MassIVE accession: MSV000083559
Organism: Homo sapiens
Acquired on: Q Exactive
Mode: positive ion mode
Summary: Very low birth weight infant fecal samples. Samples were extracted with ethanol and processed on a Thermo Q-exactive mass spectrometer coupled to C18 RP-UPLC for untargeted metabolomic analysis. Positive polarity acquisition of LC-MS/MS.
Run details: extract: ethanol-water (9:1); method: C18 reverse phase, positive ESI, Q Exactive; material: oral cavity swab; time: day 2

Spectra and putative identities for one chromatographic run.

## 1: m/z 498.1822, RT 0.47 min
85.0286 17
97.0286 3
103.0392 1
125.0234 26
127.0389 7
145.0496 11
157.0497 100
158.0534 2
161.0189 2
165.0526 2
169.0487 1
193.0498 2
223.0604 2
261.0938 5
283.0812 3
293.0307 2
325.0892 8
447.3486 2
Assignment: Ion C19H32NO14+, likely [M+NH4]+ of C19H28O14; structure open.
Assigned peaks: 85.0286 = C4H5O2+; 125.0234 = C6H5O3+; 127.0389 = C6H7O3+; 145.0496 = C6H9O4+; 157.0497 = C7H9O4+
Candidates for C19H28O14 [M+NH4]+, with the chance of each: COc1cc(OC2OC(COC3OC(CO)C(O)C(O)C3O)C(O)C(O)C2O)cc(O)c1O (in silico) 0.09; COc1c(O)cc(OC2OC(COC3OC(CO)C(O)C(O)C3O)C(O)C(O)C2O)cc1O (in silico) 0.04; other 0.87

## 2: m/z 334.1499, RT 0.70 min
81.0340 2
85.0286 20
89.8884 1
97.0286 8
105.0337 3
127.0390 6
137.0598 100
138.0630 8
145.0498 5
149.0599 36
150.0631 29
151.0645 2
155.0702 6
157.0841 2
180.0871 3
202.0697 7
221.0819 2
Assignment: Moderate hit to 2-Hydroxy-4-(2-hydroxyethyl)phenyl-beta-D-glucopyranoside, O1C(CO)C(O)C(O)C(O)C1Oc1ccc(CCO)cc1O; C14H20O8 as [M+NH4]+. The formula is firmer than the structure. Compound class: Organic oxygen compounds / Organooxygen compounds.
Assigned peaks: 85.0286 = C4H5O2+; 127.0390 = C6H7O3+; 137.0598 = C8H9O2+ (loss of C6H15NO6); 145.0498 = C6H9O4+ (loss of C8H15NO4); 155.0702 = C8H11O3+ (loss of C6H13NO5); 180.0871 = C6H14NO5+ (loss of C8H10O3)

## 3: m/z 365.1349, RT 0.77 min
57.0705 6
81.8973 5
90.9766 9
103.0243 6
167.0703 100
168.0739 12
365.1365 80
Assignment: The ion is C20H22NaO5+. This ion alone may not settle the call.
Assigned peaks: 57.0705 = C4H9+; 167.0703 = C9H11O3+ (loss of C11H11NaO2); 365.1365 = precursor

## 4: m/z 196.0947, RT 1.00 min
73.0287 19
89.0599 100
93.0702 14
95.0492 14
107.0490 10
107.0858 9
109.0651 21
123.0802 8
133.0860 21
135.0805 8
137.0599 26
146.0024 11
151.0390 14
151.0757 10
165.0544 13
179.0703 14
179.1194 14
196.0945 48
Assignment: The ion is C8H15NNaO3+. This ion alone may not settle the call.
Assigned peaks: 73.0287 = C3H5O2+ (loss of C5H10NNaO); 89.0599 = C4H9O2+ (loss of C4H6NNaO); 93.0702 = C7H9+ (loss of CH6NNaO3); 95.0492 = C6H7O+ (loss of C2H8NNaO2); 107.0490 = C7H7O+ (loss of CH8NNaO2); 107.0858 = C8H11+ (loss of H4NNaO3); 109.0651 = C7H9O+ (loss of CH6NNaO2); 123.0802 = C8H11O+ (loss of H4NNaO2); 133.0860 = C6H13O3+ (loss of C2H2NNa); 137.0599 = C8H9O2+ (loss of H6NNaO); 196.0945 = precursor

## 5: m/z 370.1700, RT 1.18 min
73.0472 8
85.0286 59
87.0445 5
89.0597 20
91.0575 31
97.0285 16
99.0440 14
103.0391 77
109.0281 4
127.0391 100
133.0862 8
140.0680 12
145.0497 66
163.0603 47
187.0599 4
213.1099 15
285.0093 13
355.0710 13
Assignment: Ion C14H28NO10+, likely [M+NH4]+ of C14H24O10; structure open. Class: Saccharolipids.
Assigned peaks: 85.0286 = C4H5O2+; 87.0445 = C4H7O2+; 89.0597 = C4H9O2+; 97.0285 = C5H5O2+; 99.0440 = C5H7O2+; 103.0391 = C4H7O3+; 109.0281 = C6H5O2+; 127.0391 = C6H7O3+; 133.0862 = C6H13O3+; 145.0497 = C6H9O4+; 163.0603 = C6H11O5+; 187.0599 = C8H11O5+ (loss of C6H17NO5)
Candidates for C14H24O10 [M+NH4]+, with the chance of each: CCOC1OC(COC(=O)CC(C)(O)CC(=O)O)C(O)C(O)C1O 0.23; CCOC1OC(CO)C(OC(=O)CC(C)(O)CC(=O)O)C(O)C1O 0.07; other 0.70

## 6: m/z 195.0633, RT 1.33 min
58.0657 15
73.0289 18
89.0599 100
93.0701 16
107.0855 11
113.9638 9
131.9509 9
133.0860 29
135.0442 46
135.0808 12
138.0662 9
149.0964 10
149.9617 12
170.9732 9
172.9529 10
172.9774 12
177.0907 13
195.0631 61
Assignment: The ion is C8H12NaO4+. This ion alone may not settle the call.
Assigned peaks: 73.0289 = C3H5O2+ (loss of C5H7NaO2); 89.0599 = C4H9O2+ (loss of C4H3NaO2); 93.0701 = C7H9+ (loss of CH3NaO4); 135.0442 = C8H7O2+ (loss of H5NaO2); 195.0631 = precursor

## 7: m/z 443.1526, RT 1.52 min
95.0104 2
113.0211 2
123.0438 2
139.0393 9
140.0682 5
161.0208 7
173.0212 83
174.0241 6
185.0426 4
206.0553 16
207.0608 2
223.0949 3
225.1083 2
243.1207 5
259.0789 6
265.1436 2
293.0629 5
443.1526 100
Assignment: Ion C18H28NaO11+, likely [M+Na]+ of C18H28O11; structure open.
Assigned peaks: 139.0393 = C7H7O3+; 161.0208 = C7H6NaO3+; 173.0212 = C8H6NaO3+; 185.0426 = C6H10NaO5+; 206.0553 = C9H11NaO4+•; 243.1207 = C10H20NaO5+; 259.0789 = C9H16NaO7+ (loss of C9H12O4); 293.0629 = C12H14NaO7+ (loss of C6H14O4); 443.1526 = precursor

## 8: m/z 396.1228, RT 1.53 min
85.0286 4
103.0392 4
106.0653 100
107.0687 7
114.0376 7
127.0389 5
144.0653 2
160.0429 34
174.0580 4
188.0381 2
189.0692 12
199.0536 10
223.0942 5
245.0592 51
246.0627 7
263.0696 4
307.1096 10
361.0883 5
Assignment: Ion C17H22N3O6S+, likely [M+H]+ of C17H21N3O6S; structure open. Class: Carboxylic acids and derivatives.
Assigned peaks: 85.0286 = C4H5O2+; 103.0392 = C4H7O3+; 106.0653 = C7H8N+; 114.0376 = C5H8NS+; 127.0389 = C6H7O3+; 160.0429 = C6H10NO2S+; 223.0942 = C7H15N2O6+ (loss of C10H7NS); 245.0592 = C9H13N2O4S+ (loss of C8H9NO2); 307.1096 = C15H19N2O3S+ (loss of C2H3NO3)
Candidates for C17H21N3O6S [M+H]+, with the chance of each: CC1(C)SC(C(NC(=O)C(N)c2ccccc2)C(=O)O)N(C=O)C1C(=O)O 0.30; CC1(C)SC(C(NC(=O)C(NC=O)c2ccccc2)C(=O)O)NC1C(=O)O (in silico) 0.06; other 0.64
